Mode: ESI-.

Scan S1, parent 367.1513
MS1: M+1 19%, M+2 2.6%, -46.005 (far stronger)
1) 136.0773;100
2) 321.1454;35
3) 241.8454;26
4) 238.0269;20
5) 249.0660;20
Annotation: The ion is C17H23N2O7-. This ion alone may not settle the call. RT 414 s. Collision energy 30.
Assigned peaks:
321.1454 C16H21N2O5- (loss of CH2O2)
249.0660 C15H9N2O2-
136.0773 C8H10NO-

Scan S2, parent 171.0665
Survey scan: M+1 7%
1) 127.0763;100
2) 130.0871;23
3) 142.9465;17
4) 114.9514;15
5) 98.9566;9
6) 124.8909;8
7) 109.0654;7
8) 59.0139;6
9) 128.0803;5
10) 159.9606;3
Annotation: The ion is C8H11O4-. This ion alone may not settle the call. RT 385 s. Collision energy 30.
Assigned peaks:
127.0763 C7H11O2- (loss of CO2)
109.0654 C7H9O- (loss of CH2O3)
59.0139 C2H3O2-

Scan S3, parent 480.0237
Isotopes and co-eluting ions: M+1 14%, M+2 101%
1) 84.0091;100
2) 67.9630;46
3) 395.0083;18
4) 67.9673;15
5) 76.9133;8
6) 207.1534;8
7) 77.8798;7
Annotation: Unassigned. RT 368 s. Collision energy 30.

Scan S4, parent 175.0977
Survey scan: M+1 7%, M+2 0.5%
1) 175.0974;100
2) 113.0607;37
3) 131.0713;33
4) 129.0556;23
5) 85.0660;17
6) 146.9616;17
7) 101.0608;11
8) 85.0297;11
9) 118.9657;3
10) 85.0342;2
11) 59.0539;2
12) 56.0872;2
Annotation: The ion is C8H15O4-. RT 403 s. Collision energy 30.
Assigned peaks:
175.0974 C8H15O4- (precursor)
131.0713 C6H11O3- (loss of C2H4O)
129.0556 C6H9O3- (loss of C2H6O)
113.0607 C6H9O2- (loss of C2H6O2)
101.0608 C5H9O2- (loss of C3H6O2)
85.0660 C5H9O- (loss of C3H6O3)
85.0297 C4H5O2- (loss of C4H10O2)

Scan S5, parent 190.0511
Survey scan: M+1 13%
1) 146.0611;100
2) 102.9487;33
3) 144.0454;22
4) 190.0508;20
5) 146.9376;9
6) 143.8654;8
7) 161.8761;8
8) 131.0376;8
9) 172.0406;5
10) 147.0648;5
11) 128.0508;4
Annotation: The ion is C10H8NO3-. Class: Indoles and derivatives. RT 376 s. Collision energy 30.
Assigned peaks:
190.0508 C10H8NO3- (precursor)
172.0406 C10H6NO2- (loss of H2O)
146.0611 C9H8NO- (loss of CO2)
144.0454 C9H6NO- (loss of CH2O2)
128.0508 C9H6N- (loss of CH2O3)

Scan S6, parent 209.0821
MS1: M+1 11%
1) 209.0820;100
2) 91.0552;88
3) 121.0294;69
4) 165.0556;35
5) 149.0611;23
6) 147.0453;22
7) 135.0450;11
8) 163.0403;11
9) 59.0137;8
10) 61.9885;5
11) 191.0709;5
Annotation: The ion is C11H13O4-. RT 407 s. Collision energy 30.
Assigned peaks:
209.0820 C11H13O4- (precursor)
191.0709 C11H11O3- (loss of H2O)
165.0556 C9H9O3- (loss of C2H4O)
163.0403 C9H7O3- (loss of C2H6O)
149.0611 C9H9O2- (loss of C2H4O2)
147.0453 C9H7O2- (loss of C2H6O2)
135.0450 C8H7O2- (loss of C3H6O2)
121.0294 C7H5O2- (loss of C4H8O2)
91.0552 C7H7-
59.0137 C2H3O2-

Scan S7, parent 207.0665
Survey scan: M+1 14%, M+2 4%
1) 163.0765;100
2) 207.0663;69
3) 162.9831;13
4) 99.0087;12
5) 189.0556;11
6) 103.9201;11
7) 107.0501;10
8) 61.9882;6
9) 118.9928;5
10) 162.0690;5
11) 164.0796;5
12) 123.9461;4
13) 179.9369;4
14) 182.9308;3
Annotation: C11H11O4-; most likely C11H12O4 as [M-H]-. No structure assigned. RT 377 s. Collision energy 30.
Assigned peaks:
207.0663 C11H11O4- (precursor)
189.0556 C11H9O3- (loss of H2O)
163.0765 C10H11O2- (loss of CO2)
107.0501 C7H7O-
99.0087 C4H3O3-

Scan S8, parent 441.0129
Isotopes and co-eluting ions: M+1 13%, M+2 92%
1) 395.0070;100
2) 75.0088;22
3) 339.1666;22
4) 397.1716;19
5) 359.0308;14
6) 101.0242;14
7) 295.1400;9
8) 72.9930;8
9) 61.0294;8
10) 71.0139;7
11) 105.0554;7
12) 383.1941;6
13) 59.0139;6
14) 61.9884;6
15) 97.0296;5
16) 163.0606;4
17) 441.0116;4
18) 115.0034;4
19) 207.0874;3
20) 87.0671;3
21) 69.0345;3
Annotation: The ion is C13H20Cl3O10-. Class: Organooxygen compounds. RT 377 s. Collision energy 30.
Assigned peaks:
441.0116 C13H20Cl3O10- (precursor)
395.0070 C12H18Cl3O8- (loss of CH2O2)
359.0308 C12H17Cl2O8- (loss of CH3ClO2)
163.0606 C6H11O5-
105.0554 C4H9O3-
101.0242 C4H5O3-
97.0296 C5H5O2-
75.0088 C2H3O3-
72.9930 C2HO3-
71.0139 C3H3O2-
61.0294 C2H5O2-
59.0139 C2H3O2-

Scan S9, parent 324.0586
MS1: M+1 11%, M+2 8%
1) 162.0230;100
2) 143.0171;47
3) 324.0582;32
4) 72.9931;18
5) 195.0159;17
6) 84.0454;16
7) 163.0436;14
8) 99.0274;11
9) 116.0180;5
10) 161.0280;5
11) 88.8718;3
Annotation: C11H18NO6S2-; most likely C11H19NO6S2 as [M-H]-. No structure assigned. Class: Carboxylic acids and derivatives. RT 396 s. Collision energy 30.
Assigned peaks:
324.0582 C11H18NO6S2- (precursor)
195.0159 C6H11O3S2-
163.0436 C6H11O3S-
162.0230 C5H8NO3S-
161.0280 C6H9O3S-
143.0171 C6H7O2S-
116.0180 C4H6NOS-
99.0274 C5H7S-
84.0454 C4H6NO-
72.9931 C2HO3-

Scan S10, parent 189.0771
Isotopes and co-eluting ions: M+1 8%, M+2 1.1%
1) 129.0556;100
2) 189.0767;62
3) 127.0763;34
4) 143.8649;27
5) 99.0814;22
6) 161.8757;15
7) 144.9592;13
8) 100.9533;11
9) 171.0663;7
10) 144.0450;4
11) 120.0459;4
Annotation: The ion is C8H13O5-. RT 398 s. Collision energy 30.
Assigned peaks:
189.0767 C8H13O5- (precursor)
171.0663 C8H11O4- (loss of H2O)
129.0556 C6H9O3- (loss of C2H4O2)
127.0763 C7H11O2- (loss of CH2O3)
99.0814 C6H11O- (loss of C2H2O4)

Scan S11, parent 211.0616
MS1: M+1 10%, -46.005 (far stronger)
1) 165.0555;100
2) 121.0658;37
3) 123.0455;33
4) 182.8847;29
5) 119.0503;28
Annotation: The ion is C10H11O5-. Class: Phenylpropanoic acids. RT 424 s. Collision energy 30.
Assigned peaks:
165.0555 C9H9O3- (loss of CH2O2)
123.0455 C7H7O2- (loss of C3H4O3)
121.0658 C8H9O- (loss of C2H2O4)
119.0503 C8H7O- (loss of C2H4O4)

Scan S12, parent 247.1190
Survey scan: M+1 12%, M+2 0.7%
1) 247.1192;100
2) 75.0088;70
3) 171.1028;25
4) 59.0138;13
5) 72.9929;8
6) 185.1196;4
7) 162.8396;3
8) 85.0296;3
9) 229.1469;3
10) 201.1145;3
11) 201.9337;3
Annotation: The ion is C11H19O6-. Class: Hydroxy acids and derivatives. RT 397 s. Collision energy 30.
Assigned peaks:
247.1192 C11H19O6- (precursor)
171.1028 C9H15O3- (loss of C2H4O3)
85.0296 C4H5O2-
75.0088 C2H3O3-
72.9929 C2HO3-
59.0138 C2H3O2-

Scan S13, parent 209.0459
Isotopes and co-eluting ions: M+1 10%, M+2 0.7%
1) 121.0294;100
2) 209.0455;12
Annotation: C10H9O5-; most likely C10H10O5 as [M-H]-. No structure assigned. RT 391 s. Collision energy 30.
Assigned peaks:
209.0455 C10H9O5- (precursor)
121.0294 C7H5O2- (loss of C3H4O3)

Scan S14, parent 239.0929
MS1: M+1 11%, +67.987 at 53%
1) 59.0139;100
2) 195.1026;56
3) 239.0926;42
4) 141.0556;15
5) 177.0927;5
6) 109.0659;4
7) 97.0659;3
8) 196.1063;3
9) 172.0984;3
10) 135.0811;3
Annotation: C12H15O5-; most likely C12H16O5 as [M-H]-. No structure assigned. RT 391 s. Collision energy 30.
Assigned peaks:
239.0926 C12H15O5- (precursor)
195.1026 C11H15O3- (loss of CO2)
177.0927 C11H13O2- (loss of CH2O3)
141.0556 C7H9O3- (loss of C5H6O2)
59.0139 C2H3O2-
Possible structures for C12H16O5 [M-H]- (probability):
O=C(O)CC=CCC1C(=O)CCC1CC(=O)O (in silico), p=0.12
2-carboxyethyl-5-furanpentanoic acid, O=C(O)CCCCc1ccc(CCC(=O)O)o1, p=0.07
O=C(O)CC1CCC2OC3CC2(CCC3=O)O1, p=0.07
O=C(O)CC1CCC2OC3CC2(CC2OC23)O1, p=0.05
3-methyl-5-carboxypropyl-2-furanpropanoic acid, Cc1cc(CCCC(=O)O)oc1CCC(=O)O, p=0.03
not listed, p=0.66

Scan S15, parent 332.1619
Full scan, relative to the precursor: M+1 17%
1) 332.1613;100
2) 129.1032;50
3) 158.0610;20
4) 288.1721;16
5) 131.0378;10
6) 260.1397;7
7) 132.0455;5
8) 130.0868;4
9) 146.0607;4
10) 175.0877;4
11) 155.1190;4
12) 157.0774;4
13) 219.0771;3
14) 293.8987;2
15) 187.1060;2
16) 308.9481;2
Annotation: Best ion formula, uncertain: C17H22N3O4-. This ion alone may not settle the call. RT 399 s. Collision energy 30.
Assigned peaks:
332.1613 C17H22N3O4- (precursor)
288.1721 C16H22N3O2- (loss of CO2)
260.1397 C14H18N3O2- (loss of C3H4O2)
219.0771 C11H11N2O3-
175.0877 C10H11N2O-
158.0610 C10H8NO-
157.0774 C10H9N2-
155.1190 C8H15N2O-
146.0607 C9H8NO-
132.0455 C8H6NO-
131.0378 C8H5NO-•
130.0868 C6H12NO2-
129.1032 C6H13N2O-

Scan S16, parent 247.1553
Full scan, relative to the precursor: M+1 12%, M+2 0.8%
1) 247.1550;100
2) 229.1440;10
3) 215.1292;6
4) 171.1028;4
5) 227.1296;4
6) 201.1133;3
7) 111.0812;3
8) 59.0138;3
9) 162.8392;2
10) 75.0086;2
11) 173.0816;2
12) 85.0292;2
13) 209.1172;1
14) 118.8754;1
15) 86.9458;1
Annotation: C12H23O5-; most likely C12H24O5 as [M-H]-. No structure assigned. RT 402 s. Collision energy 30.
Assigned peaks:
247.1550 C12H23O5- (precursor)
229.1440 C12H21O4- (loss of H2O)
215.1292 C11H19O4- (loss of CH4O)
201.1133 C10H17O4- (loss of C2H6O)
173.0816 C8H13O4- (loss of C4H10O)
171.1028 C9H15O3- (loss of C3H8O2)
111.0812 C7H11O-
85.0292 C4H5O2-
75.0086 C2H3O3-
59.0138 C2H3O2-
Possible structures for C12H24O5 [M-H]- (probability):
O=C(O)CCCCCCCC(O)C(O)CCO (in silico), p=0.12
CC(O)C(O)C(O)CCCCCCCC(=O)O (in silico), p=0.06
not listed, p=0.82

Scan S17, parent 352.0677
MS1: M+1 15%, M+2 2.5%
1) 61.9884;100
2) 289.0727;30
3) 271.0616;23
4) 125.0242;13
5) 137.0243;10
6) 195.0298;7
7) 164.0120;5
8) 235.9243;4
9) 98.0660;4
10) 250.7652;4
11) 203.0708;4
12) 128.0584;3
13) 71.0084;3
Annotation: Precursor ion composition C15H14NO9-; no structure assigned. RT 371 s. Collision energy 30.
Assigned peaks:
195.0298 C9H7O5-
137.0243 C7H5O3-
125.0242 C6H5O3-

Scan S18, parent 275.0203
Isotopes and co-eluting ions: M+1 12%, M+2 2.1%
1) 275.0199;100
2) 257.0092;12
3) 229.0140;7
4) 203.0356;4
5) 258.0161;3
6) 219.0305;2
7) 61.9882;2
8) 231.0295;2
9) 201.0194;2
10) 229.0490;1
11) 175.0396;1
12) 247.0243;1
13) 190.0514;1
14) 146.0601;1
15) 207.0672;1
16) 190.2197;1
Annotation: The ion is C13H7O7-. RT 383 s. Collision energy 30.
Assigned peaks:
275.0199 C13H7O7- (precursor)
247.0243 C12H7O6- (loss of CO)
231.0295 C12H7O5- (loss of CO2)
219.0305 C11H7O5- (loss of C2O2)
203.0356 C11H7O4- (loss of C2O3)
175.0396 C10H7O3- (loss of C3O4)

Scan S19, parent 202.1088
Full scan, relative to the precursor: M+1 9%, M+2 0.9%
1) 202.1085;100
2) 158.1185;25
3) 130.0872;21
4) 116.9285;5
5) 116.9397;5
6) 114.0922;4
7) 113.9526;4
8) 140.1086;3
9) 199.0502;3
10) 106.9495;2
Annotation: C9H16NO4-; most likely C9H17NO4 as [M-H]-. No structure assigned. Class: Carboxylic acids and derivatives. RT 413 s. Collision energy 30.
Assigned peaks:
202.1085 C9H16NO4- (precursor)
158.1185 C8H16NO2- (loss of CO2)
140.1086 C8H14NO- (loss of CH2O3)
130.0872 C6H12NO2- (loss of C3H4O2)
114.0922 C6H12NO- (loss of C3H4O3)
Possible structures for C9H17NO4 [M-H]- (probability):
N-Lactoyl-leucine (N-Lac-Leu), CC(C)CC(NC(=O)C(C)O)C(=O)O, p=0.24
N-Lactoyl-isoleucine (N-Lac-Ile), CCC(C)C(NC(=O)C(C)O)C(=O)O (in silico), p=0.04
not listed, p=0.72

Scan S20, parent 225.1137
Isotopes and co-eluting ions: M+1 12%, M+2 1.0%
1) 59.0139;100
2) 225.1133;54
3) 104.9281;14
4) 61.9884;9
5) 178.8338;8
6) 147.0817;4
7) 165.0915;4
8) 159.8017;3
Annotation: The ion is C12H17O4-. RT 384 s. Collision energy 30.
Assigned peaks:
225.1133 C12H17O4- (precursor)
165.0915 C10H13O2- (loss of C2H4O2)
147.0817 C10H11O- (loss of C2H6O3)
59.0139 C2H3O2-
Possible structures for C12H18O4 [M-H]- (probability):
12-hydroxyjasmonic acid, O=C(O)CC1CCC(=O)C1CC=CCCO, p=0.10
4'-hydroxyjasmonic acid, CC(O)C=CCC1C(=O)CCC1CC(=O)O, p=0.04
2-(2,5-dihydroxy-2-adamantyl)acetic acid, O=C(O)CC1(O)C2CC3CC1CC(O)(C3)C2, p=0.03
not listed, p=0.83

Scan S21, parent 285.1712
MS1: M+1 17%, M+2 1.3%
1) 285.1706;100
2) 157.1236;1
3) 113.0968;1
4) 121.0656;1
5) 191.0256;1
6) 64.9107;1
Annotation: The ion is C15H25O5-. RT 402 s. Collision energy 30.
Assigned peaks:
285.1706 C15H25O5- (precursor)
157.1236 C9H17O2-
121.0656 C8H9O-
113.0968 C7H13O-

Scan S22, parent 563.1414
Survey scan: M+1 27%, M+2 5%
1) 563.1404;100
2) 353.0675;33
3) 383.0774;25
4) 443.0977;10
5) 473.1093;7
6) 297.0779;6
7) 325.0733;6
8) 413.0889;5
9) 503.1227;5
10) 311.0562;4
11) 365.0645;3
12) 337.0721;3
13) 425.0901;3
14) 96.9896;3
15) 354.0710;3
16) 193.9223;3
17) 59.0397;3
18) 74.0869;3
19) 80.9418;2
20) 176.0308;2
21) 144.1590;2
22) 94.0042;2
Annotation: The ion is C26H27O14-. Class: Flavonoids. RT 381 s. Collision energy 30.
Assigned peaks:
563.1404 C26H27O14- (precursor)
473.1093 C23H21O11- (loss of C3H6O3)
443.0977 C22H19O10-
413.0889 C21H17O9-
383.0774 C20H15O8-
353.0675 C19H13O7-
337.0721 C19H13O6-
311.0562 C17H11O6-
297.0779 C17H13O5-

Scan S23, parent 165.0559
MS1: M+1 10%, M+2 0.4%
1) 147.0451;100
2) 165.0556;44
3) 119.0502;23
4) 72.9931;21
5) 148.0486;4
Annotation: The ion is C9H9O3-. RT 413 s. Collision energy 30.
Assigned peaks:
165.0556 C9H9O3- (precursor)
147.0451 C9H7O2- (loss of H2O)
119.0502 C8H7O- (loss of CH2O2)
72.9931 C2HO3- (loss of C7H8)

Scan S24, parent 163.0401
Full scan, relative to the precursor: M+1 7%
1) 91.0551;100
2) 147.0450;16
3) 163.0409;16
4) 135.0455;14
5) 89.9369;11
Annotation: C9H7O3-; most likely C9H8O3 as [M-H]-. No structure assigned. RT 372 s. Collision energy 30.
Assigned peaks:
163.0409 C9H7O3- (precursor)
135.0455 C8H7O2- (loss of CO)
91.0551 C7H7- (loss of C2O3)
Possible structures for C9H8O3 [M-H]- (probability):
Phenylpyruvic acid, O=C(O)C(=O)Cc1ccccc1, p=0.25
hydroxy cinnamate, O=C(C=Cc1ccccc1)OO, p=0.04
not listed, p=0.71

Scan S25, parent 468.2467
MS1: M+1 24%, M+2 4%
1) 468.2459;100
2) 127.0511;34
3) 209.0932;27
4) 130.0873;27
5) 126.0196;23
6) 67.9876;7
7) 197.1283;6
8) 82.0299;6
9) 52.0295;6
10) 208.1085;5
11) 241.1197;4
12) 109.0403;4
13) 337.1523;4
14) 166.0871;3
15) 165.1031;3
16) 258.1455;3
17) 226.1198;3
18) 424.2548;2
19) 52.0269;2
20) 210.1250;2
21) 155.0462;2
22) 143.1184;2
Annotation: C21H34N5O7-; most likely C21H35N5O7 as [M-H]-. No structure assigned. Class: Polypeptides. RT 435 s. Collision energy 30.
Assigned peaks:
468.2459 C21H34N5O7- (precursor)
337.1523 C15H21N4O5-
258.1455 C11H20N3O4-
241.1197 C11H17N2O4-
226.1198 C10H16N3O3-
210.1250 C10H16N3O2-
209.0932 C10H13N2O3-
208.1085 C10H14N3O2-
197.1283 C8H15N5O-•
166.0871 C9H12NO2-
165.1031 C9H13N2O-
155.0462 C6H7N2O3-
143.1184 C7H15N2O-
130.0873 C6H12NO2-
127.0511 C5H7N2O2-
126.0196 C5H4NO3-
109.0403 C5H5N2O-
82.0299 C4H4NO-

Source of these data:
Acquired on: Thermo Scientific Q Exactive Plus
